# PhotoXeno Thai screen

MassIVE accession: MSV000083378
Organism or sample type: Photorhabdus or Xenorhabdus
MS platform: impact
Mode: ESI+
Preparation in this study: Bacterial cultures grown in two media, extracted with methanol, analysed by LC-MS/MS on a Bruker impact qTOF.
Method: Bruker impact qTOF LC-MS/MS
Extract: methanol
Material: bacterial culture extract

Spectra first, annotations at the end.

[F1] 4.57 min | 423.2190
BIG PEAKS at m/z 116.0700 [C5H10NO2+]	213.1232 [C10H17N2O3+].
MID-SIZE PEAKS at m/z 169.1337 [C9H17N2O+]	183.1130 [C9H15N2O2+]	183.1492 [C10H19N2O+]	211.1437 [C11H19N2O2+].
SMALL PEAKS at m/z 98.0229	102.0543 [C4H8NO2+]	110.0699 [C5H8N3+]	117.0726	120.0801	128.1074	129.1013	149.0232 [C8H5O3+]	197.1277 [C10H17N2O2+]	199.0725	214.1268	215.1342	258.1093	286.1037 [C11H16N3O6+]	310.2137	415.1473.
[F2] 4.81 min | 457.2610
BIG PEAKS at m/z 116.0696 [C5H10NO2+]	215.1391 [C10H19N2O3+].
MID-SIZE PEAKS at m/z 102.0539 [C4H8NO2+]	127.0854 [C6H11N2O+]	181.0976 [C9H13N2O2+]	197.0920 [C9H13N2O3+]	197.1281 [C10H17N2O2+]	201.1240	209.0925	211.1439 [C11H19N2O2+]	213.0864 [C9H13N2O4+]	213.1233 [C10H17N2O3+]	216.1421	229.1186	243.1334 [C11H19N2O4+]	245.1288	342.2028	344.1822.
SMALL PEAKS at m/z 120.0805 [C8H10N+]	132.1011 [C6H14NO2+]	225.1230 [C11H17N2O3+]	244.1358.
[F3] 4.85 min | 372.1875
BIG PEAKS at m/z 128.0699 [C6H10NO2+]	132.0802 [C9H10N+]	201.1385 [C13H17N2+].
MID-SIZE PEAKS at m/z 229.1333 [C14H17N2O+]	257.1283 [C15H17N2O2+]	275.1392 [C15H19N2O3+ (C5H7NO lost)].
SMALL PEAKS at m/z 100.0745 [C5H10NO+]	105.0691 [C8H9+]	116.0697 [C5H10NO2+]	120.0799 [C8H10N+]	129.0730	133.0836	202.1419	230.1372	372.1915 [C20H26N3O4+ precursor].
[F4] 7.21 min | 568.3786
BIG PEAKS at m/z 129.1023	568.3833 [C30H51N5NaO4+ precursor].
MID-SIZE PEAKS at m/z 116.0704 [C5H10NO2+]	157.0977	185.1662	187.1077	256.1640	258.1449	270.1808	327.2453 [C17H36NaO4+]	328.2492	329.1817	329.2487	330.2546 [C20H32N3O+]	443.3392.
SMALL PEAKS at m/z 115.0859 [C5H11N2O+]	213.1557 [C9H22N2NaO2+]	214.1646	216.1721	227.1743	442.2693	442.3310.
[F5] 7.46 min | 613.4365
BIG PEAKS at m/z 340.2594.
MID-SIZE PEAKS at m/z 100.1111 [C6H14N+]	213.1593 [C11H21N2O2+]	227.1754	341.2630	453.3434.
SMALL PEAKS at m/z 101.1144	114.0896	142.0853	185.1653 [C10H21N2O+]	199.1804 [C11H23N2O+]	210.1484 [C12H20NO2+]	454.3466.
[F6] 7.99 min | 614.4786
BIG PEAKS at m/z 275.2074	614.4844 [C32H64N5O6+ precursor].
MID-SIZE PEAKS at m/z 129.1016	147.1137 [C6H15N2O2+]	195.1487 [C11H19N2O+]	212.1764	258.1797 [C12H24N3O3+]	276.2105.
SMALL PEAKS at m/z 116.0699 [C5H10NO2+]	130.0853 [C6H12NO2+]	148.1157	175.0361	213.1253	257.1985	259.1826	282.1778	312.2899 [C19H38NO2+]	486.3856	487.3908	488.3865	610.4299	611.4333.
[F7] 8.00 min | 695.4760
BIG PEAKS at m/z 695.4817 [C37H64N6NaO5+ precursor].
SMALL PEAKS at m/z 100.1119 [C6H14N+]	129.1009	192.1365	213.1588	326.2422	327.2437	339.2020	340.2079	340.2616	393.7667	395.1151	398.6521	419.1957 [C17H28N6NaO5+]	439.3294	483.3302	566.4384	571.9141	630.3417	670.8525	691.8923	692.3685.
[F8] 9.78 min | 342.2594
BIG PEAKS at m/z 132.1011 [C6H14NO2+].
MID-SIZE PEAKS at m/z 95.0845 [C7H11+]	109.1003 [C8H13+]	119.0850 [C9H11+].
SMALL PEAKS at m/z 97.1004 [C7H13+]	105.0690 [C8H9+]	107.0847 [C8H11+]	123.0795	123.1164	130.0857 [C6H12NO2+]	133.1022	156.1018	175.1477 [C13H19+]	278.2476 [C18H32NO+ (CH2O2 + H2O lost)]	324.2527 [C19H34NO3+ (H2O lost)].
[F9] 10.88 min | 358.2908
BIG PEAKS at m/z 132.1015 [C6H14NO2+].
MID-SIZE PEAKS at m/z 97.0999 [C7H13+]	121.0996 [C9H13+].
SMALL PEAKS at m/z 95.0842 [C7H11+]	97.0648 [C6H9O+]	109.1011 [C8H13+]	111.1164 [C8H15+]	130.0848 [C6H12NO2+]	133.1049	135.1164 [C10H15+].
[F10] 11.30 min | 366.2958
BIG PEAKS at m/z 132.1005 [C6H14NO2+].
MID-SIZE PEAKS at m/z 95.0841 [C7H11+]	109.1001 [C8H13+]	119.0845 [C9H11+]	123.1139	129.1023	135.1168 [C10H15+]	142.0466	147.1158 [C11H15+]	364.3015.
SMALL PEAKS at m/z 96.0881	101.1000	105.0690 [C8H9+]	121.0991 [C9H13+]	133.1025	136.9754	143.1167	151.1508	154.1204 [C9H16NO+]	204.0958	226.9085	271.2257 [C16H31O3+ (C6H9N lost)].
[F11] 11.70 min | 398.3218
BIG PEAKS at m/z 132.1014 [C6H14NO2+].
MID-SIZE PEAKS at m/z 95.0845 [C7H11+]	109.1000 [C8H13+].
SMALL PEAKS at m/z 97.1007 [C7H13+]	111.1162 [C8H15+]	130.0863 [C6H12NO2+]	133.1022	135.1157	149.1312	380.3160 [C23H42NO3+ (H2O lost)].
[F12] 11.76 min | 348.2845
BIG PEAKS at m/z 105.0689 [C8H9+].
MID-SIZE PEAKS at m/z 122.0954 [C8H12N+]	148.0744 [C9H10NO+]	330.2786 [C22H36NO+ (H2O lost)].
SMALL PEAKS at m/z 103.0523	106.0723	331.2821.

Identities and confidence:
F1 (423.2190): Ion C20H31N4O6+, likely [M+H]+ of C20H30N4O6; structure open.
F2 (457.2610): Ion C21H37N4O7+, likely [M+H]+ of C21H36N4O7; structure open. Estimated probability 0.97.
F3 (372.1875): Ion C20H26N3O4+, likely [M+H]+ of C20H25N3O4; structure open.
F4 (568.3786): Ion C30H51N5NaO4+, likely [M+Na]+ of C30H51N5O4; structure open. Another ion of the same compound would help confirm this.
F5 (613.4365): Ion C34H57N6O4+, likely [M+H]+ of C34H56N6O4; structure open.
Candidates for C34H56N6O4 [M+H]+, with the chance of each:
  CC(C)C(NC(=O)C(C(C)C)N(C)C)C(=O)N(C)C(C(=O)N(C)C(C(=O)NCCc1c[nH]c2ccccc12)C(C)C)C(C)C (in silico) 0.15
  other 0.85
F6 (614.4786): Ion C32H64N5O6+, likely [M+H]+ of C32H63N5O6; structure open.
F7 (695.4760): Ion C37H64N6NaO5+, likely [M+Na]+ of C37H64N6O5; structure open. Another ion of the same compound would help confirm this.
F8 (342.2594): Best ion formula, uncertain: C19H36NO4+.
F9 (358.2908): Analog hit: 3-hydroxytetradecanoyl glycine | CCCCCCCCCCCC(O)CC(=O)NCC(=O)O | [M+H]+ | delta +56.0626 | +C4H8. (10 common, 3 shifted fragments) Formula C20H39NO4, [M+H]+. Treat the relationship as a lead only.
F10 (366.2958): Composition C22H40NO3+; not identified further. Estimated probability 0.94.
F11 (398.3218): Composition C23H44NO4+; not identified further. Estimated probability 0.94.
F12 (348.2845): Composition C22H38NO2+; not identified further. Estimated probability 1.00.
